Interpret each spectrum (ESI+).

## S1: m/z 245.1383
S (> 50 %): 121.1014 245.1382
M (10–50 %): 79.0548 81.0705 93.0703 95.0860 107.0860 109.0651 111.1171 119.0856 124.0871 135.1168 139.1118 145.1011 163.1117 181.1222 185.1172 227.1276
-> The ion is C12H21O5+. Retention 185 s.
Peak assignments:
79.0548 C6H7+
81.0705 C6H9+
93.0703 C7H9+
95.0860 C7H11+
107.0860 C8H11+
109.0651 C7H9O+
111.1171 C8H15+
119.0856 C9H11+
121.1014 C9H13+
135.1168 C10H15+
139.1118 C9H15O+
145.1011 C11H13+
163.1117 C11H15O+
181.1222 C11H17O2+
185.1172 C10H17O3+
227.1276 C12H19O4+
245.1382 precursor

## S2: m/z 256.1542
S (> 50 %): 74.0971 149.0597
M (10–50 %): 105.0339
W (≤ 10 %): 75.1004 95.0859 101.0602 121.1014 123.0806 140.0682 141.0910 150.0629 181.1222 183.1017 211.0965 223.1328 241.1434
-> The ion is C13H22NO4+. Class: Benzene and substituted derivatives. Retention 191 s.
Peak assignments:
95.0859 C7H11+
105.0339 C7H5O+
121.1014 C9H13+
123.0806 C8H11O+
141.0910 C8H13O2+
181.1222 C11H17O2+
183.1017 C10H15O3+

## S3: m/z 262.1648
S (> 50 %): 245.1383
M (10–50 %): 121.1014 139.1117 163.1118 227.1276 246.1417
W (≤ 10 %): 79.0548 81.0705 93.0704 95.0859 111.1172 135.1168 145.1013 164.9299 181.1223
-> The ion is C12H24NO5+. Retention 188 s.
Peak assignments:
93.0704 C7H9+
121.1014 C9H13+
135.1168 C10H15+
139.1117 C9H15O+
163.1118 C11H15O+
181.1223 C11H17O2+
227.1276 C12H19O4+
245.1383 C12H21O5+

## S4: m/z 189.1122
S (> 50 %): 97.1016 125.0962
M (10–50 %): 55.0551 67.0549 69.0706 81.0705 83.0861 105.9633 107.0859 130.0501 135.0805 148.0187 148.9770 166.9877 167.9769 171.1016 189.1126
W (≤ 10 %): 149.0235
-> C9H17O4+; most likely C9H16O4 as [M+H]+. No structure assigned. Class: Fatty Acyls. Retention 184 s.
Peak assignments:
55.0551 C4H7+
67.0549 C5H7+
69.0706 C5H9+
81.0705 C6H9+
83.0861 C6H11+
97.1016 C7H13+
107.0859 C8H11+
125.0962 C8H13O+
135.0805 C9H11O+
171.1016 C9H15O3+
189.1126 precursor
Ranked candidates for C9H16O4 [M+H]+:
Azelaic acid, O=C(O)CCCCCCCC(=O)O, p=0.49
3-ethylheptanedioic acid, CCC(CCCC(=O)O)CC(=O)O, p=0.03
3,4-dimethylheptanedioic acid, CC(CCC(=O)O)C(C)CC(=O)O, p=0.03
other, p=0.45

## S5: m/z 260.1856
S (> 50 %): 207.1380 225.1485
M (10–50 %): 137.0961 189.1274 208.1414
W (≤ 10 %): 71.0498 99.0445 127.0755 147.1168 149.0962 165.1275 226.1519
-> C13H26NO4+; most likely C13H22O4 as [M+NH4]+. No structure assigned. Retention 179 s.
Peak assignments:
71.0498 C4H7O+
99.0445 C5H7O2+
137.0961 C9H13O+
147.1168 C11H15+
149.0962 C10H13O+
165.1275 C11H17O+
189.1274 C13H17O+
207.1380 C13H19O2+
225.1485 C13H21O3+

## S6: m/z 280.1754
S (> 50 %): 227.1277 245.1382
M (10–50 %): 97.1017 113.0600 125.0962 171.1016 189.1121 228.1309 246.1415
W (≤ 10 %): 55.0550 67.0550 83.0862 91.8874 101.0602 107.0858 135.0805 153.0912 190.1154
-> C12H26NO6+; most likely C12H22O6 as [M+NH4]+. No structure assigned. Retention 177 s.
Peak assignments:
55.0550 C4H7+
67.0550 C5H7+
83.0862 C6H11+
97.1017 C7H13+
101.0602 C5H9O2+
107.0858 C8H11+
113.0600 C6H9O2+
125.0962 C8H13O+
135.0805 C9H11O+
153.0912 C9H13O2+
171.1016 C9H15O3+
189.1121 C9H17O4+
227.1277 C12H19O4+
245.1382 C12H21O5+

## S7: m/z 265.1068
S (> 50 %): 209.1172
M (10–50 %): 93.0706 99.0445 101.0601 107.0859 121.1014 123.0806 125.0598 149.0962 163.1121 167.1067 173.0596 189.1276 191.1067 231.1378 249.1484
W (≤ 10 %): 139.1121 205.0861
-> The ion is C14H17O5+. Retention 177 s.
Peak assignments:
93.0706 C7H9+
99.0445 C5H7O2+
101.0601 C5H9O2+
107.0859 C8H11+
121.1014 C9H13+
123.0806 C8H11O+
125.0598 C7H9O2+
149.0962 C10H13O+
163.1121 C11H15O+
167.1067 C10H15O2+
173.0596 C11H9O2+
191.1067 C12H15O2+
205.0861 C12H13O3+
209.1172 C12H17O3+

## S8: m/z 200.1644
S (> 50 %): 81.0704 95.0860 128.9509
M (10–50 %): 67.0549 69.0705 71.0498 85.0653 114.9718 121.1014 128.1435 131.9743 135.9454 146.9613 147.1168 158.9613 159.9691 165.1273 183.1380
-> The ion is C11H22NO2+. Retention 202 s.
Peak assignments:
67.0549 C5H7+
69.0705 C5H9+
71.0498 C4H7O+
81.0704 C6H9+
85.0653 C5H9O+
95.0860 C7H11+
121.1014 C9H13+
147.1168 C11H15+
165.1273 C11H17O+
183.1380 C11H19O2+

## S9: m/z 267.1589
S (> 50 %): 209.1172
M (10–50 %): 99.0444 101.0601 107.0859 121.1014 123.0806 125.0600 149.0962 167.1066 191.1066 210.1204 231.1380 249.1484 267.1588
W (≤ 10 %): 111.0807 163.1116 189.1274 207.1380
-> The ion is C15H23O4+. Retention 178 s.
Peak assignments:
99.0444 C5H7O2+
101.0601 C5H9O2+
107.0859 C8H11+
111.0807 C7H11O+
121.1014 C9H13+
123.0806 C8H11O+
125.0600 C7H9O2+
149.0962 C10H13O+
163.1116 C11H15O+
167.1066 C10H15O2+
189.1274 C13H17O+
191.1066 C12H15O2+
207.1380 C13H19O2+
209.1172 C12H17O3+
231.1380 C15H19O2+
249.1484 C15H21O3+
267.1588 precursor

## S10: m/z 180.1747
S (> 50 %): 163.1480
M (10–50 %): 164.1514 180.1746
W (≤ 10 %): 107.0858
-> The ion is C12H22N+. Class: Organonitrogen compounds. Retention 183 s.
Peak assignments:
107.0858 C8H11+
163.1480 C12H19+
180.1746 precursor

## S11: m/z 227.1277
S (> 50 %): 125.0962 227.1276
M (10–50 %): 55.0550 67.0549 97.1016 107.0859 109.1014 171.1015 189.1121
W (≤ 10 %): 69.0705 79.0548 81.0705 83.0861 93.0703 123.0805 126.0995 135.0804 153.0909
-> The ion is C12H19O4+. Retention 175 s.
Peak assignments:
55.0550 C4H7+
67.0549 C5H7+
69.0705 C5H9+
79.0548 C6H7+
81.0705 C6H9+
83.0861 C6H11+
93.0703 C7H9+
97.1016 C7H13+
107.0859 C8H11+
109.1014 C8H13+
123.0805 C8H11O+
125.0962 C8H13O+
135.0804 C9H11O+
153.0909 C9H13O2+
171.1015 C9H15O3+
189.1121 C9H17O4+
227.1276 precursor

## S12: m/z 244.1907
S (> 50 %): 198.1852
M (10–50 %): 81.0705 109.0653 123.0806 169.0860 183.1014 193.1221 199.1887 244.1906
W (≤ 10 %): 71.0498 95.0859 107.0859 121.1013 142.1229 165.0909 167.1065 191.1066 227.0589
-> The ion is C13H26NO3+. Retention 182 s.
Peak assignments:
71.0498 C4H7O+
81.0705 C6H9+
95.0859 C7H11+
107.0859 C8H11+
109.0653 C7H9O+
121.1013 C9H13+
123.0806 C8H11O+
142.1229 C8H16NO+
167.1065 C10H15O2+
198.1852 C12H24NO+
244.1906 precursor

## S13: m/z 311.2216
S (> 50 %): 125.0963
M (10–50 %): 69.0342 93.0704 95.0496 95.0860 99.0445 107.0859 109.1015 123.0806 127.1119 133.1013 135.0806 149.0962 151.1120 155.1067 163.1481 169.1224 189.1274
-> The ion is C18H31O4+. Retention 172 s.
Peak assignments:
69.0342 C4H5O+
93.0704 C7H9+
95.0496 C6H7O+
95.0860 C7H11+
99.0445 C5H7O2+
107.0859 C8H11+
109.1015 C8H13+
123.0806 C8H11O+
125.0963 C8H13O+
127.1119 C8H15O+
133.1013 C10H13+
135.0806 C9H11O+
149.0962 C10H13O+
151.1120 C10H15O+
155.1067 C9H15O2+
163.1481 C12H19+
169.1224 C10H17O2+

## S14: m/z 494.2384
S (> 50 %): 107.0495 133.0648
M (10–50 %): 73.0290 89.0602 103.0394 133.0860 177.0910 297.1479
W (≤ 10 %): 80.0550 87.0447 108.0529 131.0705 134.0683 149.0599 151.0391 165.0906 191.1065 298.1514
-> [M+NH4]+ of C25H32O9. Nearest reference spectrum 1,7-bis(4-hydroxyphenyl)-5-[(2R,3R,4S,5S,6R)-3,4,5-trihydroxy-6-(hydroxymethyl)oxan-2-yl]oxyheptan-3-one, O=C(CCc1ccc(O)cc1)CC(CCc1ccc(O)cc1)OC1OC(CO)C(O)C(O)C1O; the fit is partial, so an isomer is as likely. Compound class: Phenylpropanoids and polyketides > Diarylheptanoids. Retention 188 s.
Peak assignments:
107.0495 C7H7O+
133.0648 C9H9O+
149.0599 C9H9O2+
165.0906 C10H13O2+
177.0910 C11H13O2+
191.1065 C12H15O2+

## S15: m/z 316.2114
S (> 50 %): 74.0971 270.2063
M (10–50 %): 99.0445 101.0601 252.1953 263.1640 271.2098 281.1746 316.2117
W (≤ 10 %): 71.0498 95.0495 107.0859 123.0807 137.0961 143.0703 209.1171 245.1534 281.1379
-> The ion is C16H30NO5+. Retention 173 s.
Peak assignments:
71.0498 C4H7O+
74.0971 C4H12N+
95.0495 C6H7O+
99.0445 C5H7O2+
101.0601 C5H9O2+
107.0859 C8H11+
123.0807 C8H11O+
137.0961 C9H13O+
143.0703 C7H11O3+
245.1534 C16H21O2+
263.1640 C16H23O3+
270.2063 C15H28NO3+
281.1746 C16H25O4+
316.2117 precursor

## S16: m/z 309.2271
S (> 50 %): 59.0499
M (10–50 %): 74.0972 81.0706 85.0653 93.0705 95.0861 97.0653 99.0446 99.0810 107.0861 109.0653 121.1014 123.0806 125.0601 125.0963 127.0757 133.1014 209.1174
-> C15H33O6+; most likely C15H32O6 as [M+H]+. No structure assigned. Retention 188 s.
Peak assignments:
59.0499 C3H7O+
81.0706 C6H9+
85.0653 C5H9O+
93.0705 C7H9+
95.0861 C7H11+
97.0653 C6H9O+
99.0446 C5H7O2+
99.0810 C6H11O+
107.0861 C8H11+
109.0653 C7H9O+
121.1014 C9H13+
123.0806 C8H11O+
125.0601 C7H9O2+
125.0963 C8H13O+
127.0757 C7H11O2+
133.1014 C10H13+

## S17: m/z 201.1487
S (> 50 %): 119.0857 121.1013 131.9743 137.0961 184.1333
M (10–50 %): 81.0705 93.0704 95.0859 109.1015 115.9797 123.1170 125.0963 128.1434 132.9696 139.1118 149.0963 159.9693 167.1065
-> C11H21O3+; most likely C11H20O3 as [M+H]+. No structure assigned. Retention 173 s.
Peak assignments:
81.0705 C6H9+
93.0704 C7H9+
95.0859 C7H11+
109.1015 C8H13+
119.0857 C9H11+
121.1013 C9H13+
123.1170 C9H15+
125.0963 C8H13O+
137.0961 C9H13O+
139.1118 C9H15O+
149.0963 C10H13O+
167.1065 C10H15O2+

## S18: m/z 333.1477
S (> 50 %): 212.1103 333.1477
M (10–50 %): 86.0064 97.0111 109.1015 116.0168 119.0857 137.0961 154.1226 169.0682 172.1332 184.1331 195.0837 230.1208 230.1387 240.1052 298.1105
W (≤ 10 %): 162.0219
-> C14H25N2O5S+; most likely C14H24N2O5S as [M+H]+. No structure assigned. Class: Carboxylic acids and derivatives. Retention 172 s.
Peak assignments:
86.0064 C3H4NS+
97.0111 C5H5S+
109.1015 C8H13+
116.0168 C4H6NOS+
119.0857 C9H11+
137.0961 C9H13O+
154.1226 C9H16NO+
162.0219 C5H8NO3S+
169.0682 C9H13OS+
172.1332 C9H18NO2+
184.1331 C10H18NO2+
195.0837 C11H15OS+
212.1103 C11H18NOS+
230.1208 C11H20NO2S+
230.1387 C11H20NO4+
240.1052 C12H18NO2S+
333.1477 precursor
Ranked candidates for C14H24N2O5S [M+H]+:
O=C(O)CCCCCCCC1NC(C(=O)NCC(=O)O)CS1 (in silico), p=0.17
other, p=0.83

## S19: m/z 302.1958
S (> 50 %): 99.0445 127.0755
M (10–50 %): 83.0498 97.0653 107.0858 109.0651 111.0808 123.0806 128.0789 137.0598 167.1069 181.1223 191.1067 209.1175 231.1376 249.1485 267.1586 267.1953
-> C15H28NO5+; most likely C15H24O5 as [M+NH4]+. No structure assigned. Retention 170 s.
Peak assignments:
83.0498 C5H7O+
97.0653 C6H9O+
99.0445 C5H7O2+
107.0858 C8H11+
109.0651 C7H9O+
111.0808 C7H11O+
123.0806 C8H11O+
127.0755 C7H11O2+
137.0598 C8H9O2+
167.1069 C10H15O2+
181.1223 C11H17O2+
191.1067 C12H15O2+
209.1175 C12H17O3+
231.1376 C15H19O2+
249.1485 C15H21O3+
Ranked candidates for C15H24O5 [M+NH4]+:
14-hydroxypentadecane-2,5,8,11-tetrone, CC(=O)CCC(=O)CCC(=O)CCC(=O)CCC(C)O, p=0.15
other, p=0.85

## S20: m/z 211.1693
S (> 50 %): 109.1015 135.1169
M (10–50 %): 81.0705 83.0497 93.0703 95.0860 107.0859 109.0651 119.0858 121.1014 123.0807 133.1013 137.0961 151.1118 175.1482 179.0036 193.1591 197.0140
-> The ion is C13H23O2+. Retention 179 s.
Peak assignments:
81.0705 C6H9+
83.0497 C5H7O+
93.0703 C7H9+
95.0860 C7H11+
107.0859 C8H11+
109.0651 C7H9O+
109.1015 C8H13+
121.1014 C9H13+
123.0807 C8H11O+
133.1013 C10H13+
135.1169 C10H15+
137.0961 C9H13O+
151.1118 C10H15O+
175.1482 C13H19+
193.1591 C13H21O+

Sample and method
Source: Homo sapiens
Mass spectrometer: Q Exactive
Study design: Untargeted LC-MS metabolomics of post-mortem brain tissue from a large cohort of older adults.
Material: brain tissue
Study: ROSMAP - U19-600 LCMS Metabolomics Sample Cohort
Keywords: brain
Accession: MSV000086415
